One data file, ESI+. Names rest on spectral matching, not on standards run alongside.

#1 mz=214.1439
126.091 999 C7H12NO+ (C4H8O2 lost)
83.086 296 C6H11+ (C5H9NO3 lost)
55.055 192 C4H7+ (C7H13NO3 lost)
196.133 165 C11H18NO2+ (H2O lost)
214.144 122 precursor
127.095 64
70.065 57 C4H8N+ (C7H12O3 lost)
72.081 47 C4H10N+ (C7H10O3 lost)
86.096 43 C5H12N+ (C6H8O3 lost)
178.123 32
88.076 32
95.085 27
168.102 26
81.070 25
133.102 24
135.117 23
84.089 23
67.054 21
123.081 21
132.903 17
197.137 17
149.096 16
109.101 16
99.044 15
121.065 15
197.117 14
141.993 14
107.086 14
Interpretation: Ion formula C11H20NO3+; adduct and structure open. Estimated probability 1.00. Retention 162 s.

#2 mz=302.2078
86.096 999 C5H12N+
143.118 975 C7H15N2O+ (C7H13NO3 lost)
159.092 720 C10H11N2+ (C4H17NO4 lost)
180.102 614
188.068 556
189.072 304
171.113 289 C8H15N2O2+ (C6H13NO2 lost)
285.123 267
132.102 258 C6H14NO2+ (C8H14N2O2 lost)
116.071 253 C5H10NO2+ (C9H18N2O2 lost)
70.065 243 C4H8N+
170.060 195
124.076 160 C7H10NO+ (C7H18N2O3 lost)
162.055 144 C9H8NO2+ (C5H20N2O2 lost)
144.081 139 C10H10N+ (C4H18N2O4 lost)
114.055 139 C5H8NO2+ (C9H20N2O2 lost)
132.081 138 C9H10N+ (C5H18N2O4 lost)
84.081 126 C5H10N+
189.124 106 C8H17N2O3+ (C6H11NO lost)
154.084 102
120.081 88 C8H10N+ (C6H18N2O4 lost)
144.121 86
72.081 84 C4H10N+
286.126 78
75.055 71 C2H7N2O+
142.086 62 C7H12NO2+ (C7H16N2O2 lost)
129.103 61 C6H13N2O+ (C8H15NO3 lost)
130.086 60 C6H12NO2+ (C8H16N2O2 lost)
Interpretation: Likely formula C14H27N3O4 ([M+H]+, ion C14H28N3O4+). Estimated probability 0.93. Retention 154 s.
Ranked candidates for C14H27N3O4 [M+H]+: Gly-Ile-Ile, CCC(C)C(NC(=O)C(NC(=O)CN)C(C)CC)C(=O)O 0.14; not listed 0.86

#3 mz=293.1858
120.081 999 C8H10N+ (C8H15NO3 lost)
146.118 366 C7H16NO2+ (C9H9NO lost)
86.096 250 C5H12N+
121.084 85
293.185 46 precursor
233.165 39
147.121 26
87.100 11
Interpretation: Likely formula C16H24N2O3 ([M+H]+, ion C16H25N2O3+). Estimated probability 0.99. Retention 183 s.
Ranked candidates for C16H24N2O3 [M+H]+: COC(=O)C(CC(C)C)NC(=O)C(N)Cc1ccccc1 0.46; COC(=O)C(Cc1ccccc1)NC(=O)C(N)CC(C)C 0.07; CCC(C)C(NC(=O)C(N)Cc1ccccc1)C(=O)OC (in silico) 0.03; not listed 0.44

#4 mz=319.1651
166.086 999 C9H12NO2+ (C8H11NO2 lost)
148.076 935 C9H10NO+ (C8H13NO3 lost)
194.081 508 C10H12NO3+ (C7H11NO lost)
273.159 302 C16H21N2O2+ (CH2O2 lost)
301.154 145 C17H21N2O3+ (H2O lost)
167.090 104
149.079 86
195.085 60
274.163 53
124.076 46 C7H10NO+ (C10H13NO3 lost)
231.149 43 C14H19N2O+ (C3H4O3 lost)
176.071 42 C10H10NO2+ (C7H13NO2 lost)
319.165 35 precursor
259.144 30
291.170 27
302.158 27
132.081 23
149.084 22
135.068 20
126.091 20
283.144 19
136.076 18
106.065 18
134.060 15
178.086 15
138.091 14
150.092 13
108.081 11
Interpretation: Likely formula C17H22N2O4 ([M+H]+, ion C17H23N2O4+). Estimated probability 0.96. Retention 192 s.

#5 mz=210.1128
124.076 999 C7H10NO+ (C4H6O2 lost)
210.113 398 precursor
164.107 194 C10H14NO+ (CH2O2 lost)
192.102 148 C11H14NO2+ (H2O lost)
125.079 95
123.081 84 C8H11O+ (C3H5NO2 lost)
165.091 78 C10H13O2+ (CH3NO lost)
96.081 45 C6H10N+ (C5H6O3 lost)
95.085 45 C7H11+ (C4H5NO3 lost)
168.102 41 C9H14NO2+ (C2H2O lost)
167.094 40
137.096 33
150.091 31
140.107 30
165.110 28
122.097 27
138.092 27
193.106 23
87.044 23
126.091 22
67.054 19
194.118 19
83.086 18
125.083 18
151.112 17
151.039 17
168.076 16
193.086 15
Interpretation: Likely formula C11H15NO3 ([M+H]+, ion C11H16NO3+). Estimated probability 0.78. Retention 179 s.

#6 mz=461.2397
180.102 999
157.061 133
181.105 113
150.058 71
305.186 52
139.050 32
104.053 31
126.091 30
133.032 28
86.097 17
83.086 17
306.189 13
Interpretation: Unassigned. Retention 189 s.

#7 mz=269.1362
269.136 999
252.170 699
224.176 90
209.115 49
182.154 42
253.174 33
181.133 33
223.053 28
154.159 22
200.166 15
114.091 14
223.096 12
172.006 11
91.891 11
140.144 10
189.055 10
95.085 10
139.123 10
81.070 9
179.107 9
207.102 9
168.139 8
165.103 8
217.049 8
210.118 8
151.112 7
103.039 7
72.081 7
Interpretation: No annotation. Retention 168 s.

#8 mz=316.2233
157.134 999 C8H17N2O+ (C7H13NO3 lost)
86.096 803 C5H12N+
185.129 226 C9H17N2O2+ (C6H13NO2 lost)
158.137 87
87.100 47
132.102 45 C6H14NO2+ (C9H16N2O2 lost)
186.132 23
158.154 16
69.070 13
89.071 13
245.185 13
114.091 11
70.065 10
Interpretation: Likely formula C15H29N3O4 ([M+H]+, ion C15H30N3O4+). Estimated probability 1.00. Retention 151 s.
Ranked candidates for C15H29N3O4 [M+H]+: Ala-Ile-Ile, CCC(C)C(NC(=O)C(NC(=O)C(C)N)C(C)CC)C(=O)O 0.08; Ala-Ile-Leu, CCC(C)C(NC(=O)C(C)N)C(=O)NC(CC(C)C)C(=O)O 0.06; Ala-Leu-Ile, CCC(C)C(NC(=O)C(CC(C)C)NC(=O)C(C)N)C(=O)O 0.05; Ala-Leu-Leu, CC(C)CC(NC(=O)C(CC(C)C)NC(=O)C(C)N)C(=O)O 0.03; not listed 0.78

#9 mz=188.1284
138.092 999 C8H12NO+ (CH6O2 lost)
170.118 553 C9H16NO2+ (H2O lost)
110.096 406 C7H12N+ (C2H6O3 lost)
156.102 386 C8H14NO2+ (CH4O lost)
140.107 121 C8H14NO+ (CH4O2 lost)
139.095 93
110.060 81 C6H8NO+ (C3H10O2 lost)
95.085 68 C7H11+ (C2H7NO3 lost)
171.121 47
83.086 43 C6H11+ (C3H7NO3 lost)
125.096 42 C8H13O+ (CH5NO2 lost)
96.044 42 C5H6NO+ (C4H12O2 lost)
96.081 41 C6H10N+ (C3H8O3 lost)
82.065 40 C5H8N+ (C4H10O3 lost)
69.070 38
157.105 35
111.100 31
93.070 27
107.086 25
111.080 25
97.065 25
55.055 23
153.091 21
142.123 21
71.049 18
135.081 18
97.101 16
152.107 15
Interpretation: Likely formula C9H17NO3 ([M+H]+, ion C9H18NO3+). Estimated probability 0.99. Retention 151 s.

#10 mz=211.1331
133.101 999 C10H13+ (C2H6O3 lost)
151.112 559 C10H15O+ (C2H4O2 lost)
211.133 240 precursor
147.117 235 C11H15+ (CH2O2 + H2O lost)
193.123 230 C12H17O2+ (H2O lost)
155.070 172 C8H11O3+ (C4H8 lost)
105.070 126 C8H9+ (C4H10O3 lost)
91.054 124 C7H7+ (C5H12O3 lost)
134.105 112
69.070 111 C5H9+ (C7H10O3 lost)
93.070 101 C7H9+ (C5H10O3 lost)
175.112 100 C12H15O+ (2 H2O lost)
109.065 100 C7H9O+ (C5H10O2 lost)
131.086 80 C10H11+ (C2H8O3 lost)
137.060 76 C8H9O2+ (C4H10O lost)
152.115 58
107.086 57 C8H11+ (C4H8O3 lost)
81.070 56 C6H9+ (C6H10O3 lost)
119.086 52 C9H11+ (C3H8O3 lost)
165.127 47 C11H17O+ (CH2O2 lost)
67.055 43 C5H7+ (C7H12O3 lost)
151.075 38 C9H11O2+ (C3H8O lost)
85.065 35 C5H9O+ (C7H10O2 lost)
83.049 34 C5H7O+ (C7H12O2 lost)
194.126 32
95.049 31 C6H7O+ (C6H12O2 lost)
149.096 30 C10H13O+ (C2H6O2 lost)
148.120 30
Interpretation: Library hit: Jasmonic acid; C12H18O3; [M+H]+; C(C=CCC)C1C(=O)CCC1CC(=O)O. Isomers are not excluded. Retention 147 s.

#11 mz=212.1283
126.091 999 C7H12NO+ (C4H6O2 lost)
83.086 650 C6H11+ (C5H7NO3 lost)
212.128 485 precursor
194.118 417 C11H16NO2+ (H2O lost)
55.055 404 C4H7+ (C7H11NO3 lost)
166.123 218 C10H16NO+ (CH2O2 lost)
97.065 156 C6H9O+ (C5H9NO2 lost)
97.101 125 C7H13+ (C4H5NO3 lost)
138.128 95 C9H16N+ (C2H2O3 lost)
195.138 86
98.060 79 C5H8NO+ (C6H10O2 lost)
125.096 75 C8H13O+ (C3H5NO2 lost)
152.107 72 C9H14NO+ (C2H4O2 lost)
124.112 72 C8H14N+ (C3H4O3 lost)
81.070 71 C6H9+ (C5H9NO3 lost)
195.122 71
127.095 70
71.049 69 C4H7O+ (C7H11NO2 lost)
135.117 69 C10H15+ (CH3NO3 lost)
93.070 52 C7H9+ (C4H9NO3 lost)
95.085 51 C7H11+ (C4H7NO3 lost)
88.076 46 C4H10NO+ (C7H8O2 lost)
84.089 45
109.101 44 C8H13+ (C3H5NO3 lost)
67.054 40
153.127 39
69.070 37
72.081 36
Interpretation: Ion formula C11H18NO3+; adduct and structure open. Estimated probability 1.00. Retention 190 s.

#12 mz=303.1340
180.102 999 C10H14NO2+ (C6H5NO2 lost)
257.128 618 C15H17N2O2+ (CH2O2 lost)
285.123 328 C16H17N2O3+ (H2O lost)
124.076 164 C7H10NO+ (C9H9NO3 lost)
243.113 129 C14H15N2O2+ (C2H4O2 lost)
303.134 118 precursor
258.132 109
229.133 105 C14H17N2O+ (C2H2O3 lost)
181.105 71
138.092 68 C8H12NO+ (C8H7NO3 lost)
286.127 65
258.113 29
126.091 25
259.144 23
228.089 23
244.116 21
214.123 19
240.102 18
212.107 18
230.137 18
120.081 16
95.085 15
83.086 15
81.070 15
90.977 14
125.079 12
164.070 11
242.104 11
Interpretation: Ion formula C16H19N2O4+; adduct and structure open. Estimated probability 0.99. Retention 194 s.

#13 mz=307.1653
164.070 999 C9H10NO2+ (C7H13NO2 lost)
138.092 318 C8H12NO+ (C8H11NO3 lost)
182.081 282 C9H12NO3+ (C7H11NO lost)
152.071 182 C8H10NO2+ (C8H13NO2 lost)
136.076 121 C8H10NO+ (C8H13NO3 lost)
165.074 89
118.086 72 C5H12NO2+ (C11H11NO2 lost)
170.081 58 C8H12NO3+ (C8H11NO lost)
126.091 58 C7H12NO+ (C9H11NO3 lost)
124.076 50 C7H10NO+ (C9H13NO3 lost)
120.081 46 C8H10N+ (C8H13NO4 lost)
307.165 39 precursor
72.081 30
183.085 30
289.154 28
70.065 27
81.070 25
139.095 24
101.060 24
220.133 23
142.123 19
109.065 18
162.091 17
166.086 16
84.081 15
153.074 15
137.079 13
91.891 13
Interpretation: Ion formula C16H23N2O4+; adduct and structure open. Estimated probability 0.99. Retention 170 s.

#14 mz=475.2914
229.155 999 C11H21N2O3+
70.065 694 C4H8N+
120.081 208 C8H10N+
230.158 118
72.081 113 C4H10N+
219.149 99 C13H19N2O+
71.069 30
247.144 29
183.149 21
121.084 17
220.153 12
Interpretation: Ion formula C25H39N4O5+; adduct and structure open. Estimated probability 1.00. Retention 185 s.

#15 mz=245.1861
86.096 999 C5H12N+ (C7H13NO3 lost)
132.102 282 C6H14NO2+ (C6H11NO lost)
72.081 102 C4H10N+ (C8H15NO3 lost)
69.070 56 C5H9+ (C7H16N2O3 lost)
87.100 48
245.186 47 precursor
133.101 20 C10H13+ (C2H12N2O3 lost)
185.165 18 C10H21N2O+ (C2H4O2 lost)
86.060 15
133.106 14
Interpretation: Neutral formula C12H24N2O3 ([M+H]+); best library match H-Leu-Ile-OH, SMILES CCC(C)C(NC(=O)C(N)CC(C)C)C(=O)O. Stereochemistry is not determined. Retention 150 s.

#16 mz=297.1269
104.053 999 C4H10NS+ (C10H11NO3 lost)
56.050 422 C3H6N+
166.086 146 C9H12NO2+ (C5H9NOS lost)
120.081 123 C8H10N+ phenylalanine immonium
61.011 91 C2H5S+
105.056 51
297.127 51 precursor
249.123 44 C13H17N2O3+ (CH4S lost)
74.060 27 C3H8NO+
232.097 19 C13H14NO3+ (CH7NS lost)
86.096 17 C5H12N+
91.891 17
84.081 16 C5H10N+
106.049 16
167.090 16
72.081 15 C4H10N+
251.122 15 C13H19N2OS+ (CH2O2 lost)
57.053 14
110.071 13
134.096 12
70.065 12 C4H8N+
198.074 10
87.044 10
175.087 10 C10H11N2O+ (C4H10O2S lost)
Interpretation: C14H20N2O3S, seen as [M+H]+. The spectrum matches H-Met-Phe-OH, N(C(=O)C(N)CCSC)C(Cc1ccccc1)C(=O)O (MSI level 2). Retention 145 s.

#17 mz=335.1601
257.128 999 C15H17N2O2+ (C2H6O3 lost)
303.134 602 C16H19N2O4+ (CH4O lost)
285.123 188 C16H17N2O3+ (CH6O2 lost)
258.132 166
304.137 112
229.133 69 C14H17N2O+ (C3H6O4 lost)
259.144 56 C15H19N2O2+ (C2H4O3 lost)
286.127 35
214.123 23
284.112 18
138.092 16
243.113 16
240.102 13
230.137 13
228.090 11
210.113 11
317.150 10
Interpretation: Likely formula C17H22N2O5 ([M+H]+, ion C17H23N2O5+). Estimated probability 0.99. Retention 194 s.

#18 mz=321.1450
86.096 999 C5H12N+
275.139 889 C15H19N2O3+ (CH2O2 lost)
162.055 808 C9H8NO2+ (C7H13NO3 lost)
285.123 391 C16H17N2O3+ (2 H2O lost)
190.050 272 C10H8NO3+ (C6H13NO2 lost)
124.112 253 C8H14N+ (C8H7NO5 lost)
196.097 205 C10H14NO3+ (C6H7NO2 lost)
258.113 168 C15H16NO3+ (CH5NO2 lost)
276.143 139
303.135 129 C16H19N2O4+ (H2O lost)
163.058 106
306.133 103
257.129 97 C15H17N2O2+ (CH2O2 + H2O lost)
146.060 91 C9H8NO+ (C7H13NO4 lost)
126.091 80 C7H12NO+ (C9H9NO4 lost)
207.076 74 C10H11N2O3+ (C6H10O2 lost)
243.113 72 C14H15N2O2+ (C2H6O3 lost)
304.118 71 C16H18NO5+ (NH3 lost)
260.128 71 C15H18NO3+ (CH3NO2 lost)
180.102 64 C10H14NO2+ (C6H7NO3 lost)
84.081 60 C5H10N+
108.081 60 C7H10N+
286.126 59
87.100 59
93.070 55 C7H9+
69.070 47 C5H9+
304.138 38
81.070 36
Interpretation: Likely formula C16H20N2O5 ([M+H]+, ion C16H21N2O5+). Estimated probability 0.82. Retention 179 s.

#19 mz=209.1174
131.086 999 C10H11+ (C2H6O3 lost)
149.096 664 C10H13O+ (C2H4O2 lost)
209.117 381 precursor
145.101 349 C11H13+ (CH2O2 + H2O lost)
107.086 302 C8H11+ (C4H6O3 lost)
191.107 292 C12H15O2+ (H2O lost)
121.065 261 C8H9O+ (C4H8O2 lost)
163.112 244 C11H15O+ (CH2O2 lost)
121.101 200 C9H13+ (C3H4O3 lost)
93.070 167 C7H9+ (C5H8O3 lost)
71.049 151 C4H7O+ (C8H10O2 lost)
79.054 140 C6H7+ (C6H10O3 lost)
105.070 131 C8H9+ (C4H8O3 lost)
132.089 108
153.055 106 C8H9O3+ (C4H8 lost)
69.070 99 C5H9+ (C7H8O3 lost)
150.099 74
91.054 71 C7H7+ (C5H10O3 lost)
107.049 62 C7H7O+ (C5H10O2 lost)
119.086 56 C9H11+ (C3H6O3 lost)
146.105 40
125.060 37
135.117 37
165.091 37
83.049 35
192.110 34
167.107 34
147.117 33
Interpretation: Ion formula C12H17O3+; adduct and structure open. Estimated probability 1.00. Retention 150 s.

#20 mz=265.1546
72.081 999 C4H10N+ valine immonium
166.086 168 C9H12NO2+ (C5H9NO lost)
120.081 112 C8H10N+ phenylalanine immonium
55.055 50 C4H7+
73.084 40
265.154 35 precursor
167.090 11
Interpretation: C14H20N2O3, seen as [M+H]+. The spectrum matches Valylphenylalanine, c1ccc(CC(NC(=O)C(N)C(C)C)C(=O)O)cc1 (MSI level 2). Retention 161 s.

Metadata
Species: Homo sapiens
Acquired on: Q Exactive
Study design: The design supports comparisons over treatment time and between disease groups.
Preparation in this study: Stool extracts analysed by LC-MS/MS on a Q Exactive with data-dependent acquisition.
Material: feces
Time: week 3
Clinical group: Crohn's disease
Data set: Untargeted Metabolomics Samples UCSD
Tags: untargeted metabolomics, LCMS
MassIVE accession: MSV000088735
